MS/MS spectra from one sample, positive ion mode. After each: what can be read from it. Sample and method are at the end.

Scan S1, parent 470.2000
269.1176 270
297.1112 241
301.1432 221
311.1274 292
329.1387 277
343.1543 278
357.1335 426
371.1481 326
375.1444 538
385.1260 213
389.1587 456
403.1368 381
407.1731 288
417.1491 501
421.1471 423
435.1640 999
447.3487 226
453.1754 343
Ion C22H32NO10+, likely [M+NH4]+ of C22H28O10; structure open. Estimated probability 0.94. Retention 5.7 min.

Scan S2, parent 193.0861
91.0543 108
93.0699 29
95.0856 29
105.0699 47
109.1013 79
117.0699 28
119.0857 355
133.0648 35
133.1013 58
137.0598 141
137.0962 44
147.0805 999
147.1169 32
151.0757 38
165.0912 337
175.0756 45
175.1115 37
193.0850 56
Ion formula C11H13O3+; adduct and structure open. Estimated probability 1.00. Retention 5.8 min.

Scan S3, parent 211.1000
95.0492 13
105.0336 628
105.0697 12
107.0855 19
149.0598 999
No confident match or formula. Retention 5.7 min.

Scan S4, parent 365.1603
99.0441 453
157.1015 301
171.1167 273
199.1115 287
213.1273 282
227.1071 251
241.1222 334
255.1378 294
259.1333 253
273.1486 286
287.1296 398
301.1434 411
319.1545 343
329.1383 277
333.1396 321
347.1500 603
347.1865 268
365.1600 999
Ion formula C19H25O7+; adduct and structure open. Estimated probability 1.00. Retention 6.0 min.

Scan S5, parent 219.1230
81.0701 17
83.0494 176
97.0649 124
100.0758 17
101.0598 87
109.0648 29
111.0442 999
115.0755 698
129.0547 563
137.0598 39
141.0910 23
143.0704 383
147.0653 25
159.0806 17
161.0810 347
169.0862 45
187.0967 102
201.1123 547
Ion C10H19O5+, likely [M+H]+ of C10H18O5; structure open. Estimated probability 0.99. Retention 5.2 min.
Candidates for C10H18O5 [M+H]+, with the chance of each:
  6-O-(3-hydroxypropyl) 1-O-methyl hexanedioate, COC(=O)CCCCC(=O)OCCCO 0.13
  7-(3-hydroxypropoxy)-7-oxoheptanoic acid, O=C(O)CCCCCC(=O)OCCCO (in silico) 0.10
  7-(2-methoxyethoxy)-7-oxoheptanoic acid, COCCOC(=O)CCCCCC(=O)O 0.04
  other 0.73

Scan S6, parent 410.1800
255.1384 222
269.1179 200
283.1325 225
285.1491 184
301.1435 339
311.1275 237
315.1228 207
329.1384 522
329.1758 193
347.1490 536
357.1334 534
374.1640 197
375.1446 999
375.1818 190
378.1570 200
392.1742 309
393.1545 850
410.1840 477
Ion C20H28NO8+, likely [M+NH4]+ of C20H24O8; structure open. Estimated probability 0.95. Retention 5.1 min.

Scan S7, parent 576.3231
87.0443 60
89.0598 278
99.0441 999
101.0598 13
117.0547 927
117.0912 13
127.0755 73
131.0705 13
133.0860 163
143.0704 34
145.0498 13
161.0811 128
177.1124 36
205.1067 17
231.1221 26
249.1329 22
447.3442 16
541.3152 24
Ion C24H50NO14+, likely [M+NH4]+ of C24H46O14; structure open. Class: Carboxylic acids and derivatives. Estimated probability 0.99. Retention 5.3 min.
Candidates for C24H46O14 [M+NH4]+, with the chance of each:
  O=C(O)CCOCCOCCOCCOCCOCCOCCOCCOCCOCCOCCC(=O)O 0.43
  O=C(CCOCCOCCC(=O)OCCOCCOCCOCCO)OCCOCCOCCOCCO (in silico) 0.03
  other 0.54

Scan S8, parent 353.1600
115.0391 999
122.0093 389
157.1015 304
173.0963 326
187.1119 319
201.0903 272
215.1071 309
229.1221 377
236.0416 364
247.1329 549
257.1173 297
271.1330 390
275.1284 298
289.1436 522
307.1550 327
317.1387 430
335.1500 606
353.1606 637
Ion formula C18H25O7+; adduct and structure open. Estimated probability 0.99. Retention 5.1 min.

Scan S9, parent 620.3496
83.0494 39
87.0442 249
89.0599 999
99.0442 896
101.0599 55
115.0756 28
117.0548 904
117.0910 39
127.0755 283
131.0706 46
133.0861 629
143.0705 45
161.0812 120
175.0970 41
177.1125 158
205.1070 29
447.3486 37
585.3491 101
Ion C26H54NO15+, likely [M+NH4]+ of C26H50O15; structure open. Class: Carboxylic acids and derivatives. Estimated probability 0.98. Retention 5.4 min.
Candidates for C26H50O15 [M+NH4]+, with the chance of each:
  O=C(O)CCOCCOCCOCCOCCOCCOCCOCCOCCOCCOCCOCCC(=O)O 0.46
  COC(=O)COCCOCCOCCOCCOCCOCCOCCOCCOCCOCCOCC(=O)OC 0.03
  other 0.51

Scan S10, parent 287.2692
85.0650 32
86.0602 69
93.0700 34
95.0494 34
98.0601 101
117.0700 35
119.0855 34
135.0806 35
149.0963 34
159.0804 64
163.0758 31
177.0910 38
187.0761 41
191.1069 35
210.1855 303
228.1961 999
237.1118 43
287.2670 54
Ion formula C16H35N2O2+; adduct and structure open. Estimated probability 0.99. Retention 5.9 min.

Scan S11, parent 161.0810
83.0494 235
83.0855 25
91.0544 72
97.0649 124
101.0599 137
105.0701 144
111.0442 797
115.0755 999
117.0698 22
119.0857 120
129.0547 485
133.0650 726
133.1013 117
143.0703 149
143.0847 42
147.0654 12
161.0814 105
Ion formula C7H13O4+; adduct and structure open. Possibly formed in the source. Estimated probability 1.00. Retention 5.7 min.

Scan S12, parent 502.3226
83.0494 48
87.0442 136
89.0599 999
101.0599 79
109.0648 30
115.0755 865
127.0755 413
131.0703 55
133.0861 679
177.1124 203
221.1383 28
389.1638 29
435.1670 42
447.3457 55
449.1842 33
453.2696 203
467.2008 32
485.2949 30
Fragments: 133.0861 C6H13O3+, 127.0755 C7H11O2+, 115.0755 C6H11O2+, 89.0599 C4H9O2+. Ion C22H48NO11+, likely [M+NH4]+ of C22H44O11; structure open. Estimated probability 0.98. Retention 6.0 min.

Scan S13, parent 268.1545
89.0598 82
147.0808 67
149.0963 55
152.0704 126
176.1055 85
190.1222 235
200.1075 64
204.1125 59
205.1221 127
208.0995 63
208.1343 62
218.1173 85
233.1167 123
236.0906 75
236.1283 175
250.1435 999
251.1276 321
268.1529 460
Fragment formulas: 251.1276 C14H19O4+, 250.1435 C14H20NO3+, 236.1283 C13H18NO3+, 190.1222 C12H16NO+. Ion formula C14H22NO4+; adduct and structure open. Estimated probability 1.00. Retention 6.1 min.

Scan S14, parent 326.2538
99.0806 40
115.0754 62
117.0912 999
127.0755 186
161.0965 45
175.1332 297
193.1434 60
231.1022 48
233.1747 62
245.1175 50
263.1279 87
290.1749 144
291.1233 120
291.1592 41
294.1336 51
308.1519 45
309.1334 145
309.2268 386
Peaks explained: 309.2268 C15H33O6+, 175.1332 C9H19O3+, 127.0755 C7H11O2+, 117.0912 C6H13O2+. Ion C15H36NO6+, likely [M+NH4]+ of C15H32O6; structure open. Class: Organooxygen compounds. Estimated probability 0.97. Retention 5.5 min.

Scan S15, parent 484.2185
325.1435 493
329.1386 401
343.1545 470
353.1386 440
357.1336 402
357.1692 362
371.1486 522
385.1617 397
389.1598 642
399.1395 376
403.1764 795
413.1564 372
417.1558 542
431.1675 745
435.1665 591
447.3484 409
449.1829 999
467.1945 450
Main product ions: 449.1829 C23H29O9+, 435.1665 C22H27O9+, 417.1558 C22H25O8+, 403.1764 C22H27O7+, 389.1598 C21H25O7+, 371.1486 C21H23O6+. Ion C23H34NO10+, likely [M+NH4]+ of C23H30O10; structure open. Estimated probability 0.93. Retention 6.1 min.

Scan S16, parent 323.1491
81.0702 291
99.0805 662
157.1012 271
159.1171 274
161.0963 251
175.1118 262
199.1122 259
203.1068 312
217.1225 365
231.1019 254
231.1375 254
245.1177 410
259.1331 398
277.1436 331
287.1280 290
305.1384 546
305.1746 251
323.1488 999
Assigned ions: 305.1384 C17H21O5+, 259.1331 C16H19O3+, 245.1177 C15H17O3+, 99.0805 C6H11O+. Ion formula C17H23O6+; adduct and structure open. Estimated probability 1.00. Retention 6.0 min.

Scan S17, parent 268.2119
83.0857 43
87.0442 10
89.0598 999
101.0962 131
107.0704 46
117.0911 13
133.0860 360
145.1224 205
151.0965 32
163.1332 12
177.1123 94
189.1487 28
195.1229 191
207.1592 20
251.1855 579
Fragments: 251.1855 C12H27O5+, 133.0860 C6H13O3+, 89.0598 C4H9O2+. [M+NH4]+ of C12H26O5: Tetraethyleneglycol monobutyl ether, CCCCOCCOCCOCCOCCO. Estimated probability 0.92. Retention 5.6 min.
Candidates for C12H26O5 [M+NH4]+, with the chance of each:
  Tetraethyleneglycol monobutyl ether, CCCCOCCOCCOCCOCCO 0.92
  other 0.08

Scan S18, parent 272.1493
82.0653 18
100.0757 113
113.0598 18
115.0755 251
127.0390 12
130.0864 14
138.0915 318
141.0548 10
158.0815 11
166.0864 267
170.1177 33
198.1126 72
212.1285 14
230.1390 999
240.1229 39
Ion formula C13H22NO5+; adduct and structure open. Estimated probability 0.94. Retention 5.6 min.

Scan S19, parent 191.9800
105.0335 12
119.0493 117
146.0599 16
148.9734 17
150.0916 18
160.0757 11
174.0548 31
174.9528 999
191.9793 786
No annotation. Retention 5.4 min.

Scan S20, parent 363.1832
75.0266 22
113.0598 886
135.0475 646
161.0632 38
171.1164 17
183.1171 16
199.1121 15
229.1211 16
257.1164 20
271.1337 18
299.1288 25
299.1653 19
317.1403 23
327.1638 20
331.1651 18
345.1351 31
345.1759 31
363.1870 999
Unknown. Retention 5.3 min.

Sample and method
Source given for the study: environmental samples
Mass spectrometer: Q Exactive
Preparation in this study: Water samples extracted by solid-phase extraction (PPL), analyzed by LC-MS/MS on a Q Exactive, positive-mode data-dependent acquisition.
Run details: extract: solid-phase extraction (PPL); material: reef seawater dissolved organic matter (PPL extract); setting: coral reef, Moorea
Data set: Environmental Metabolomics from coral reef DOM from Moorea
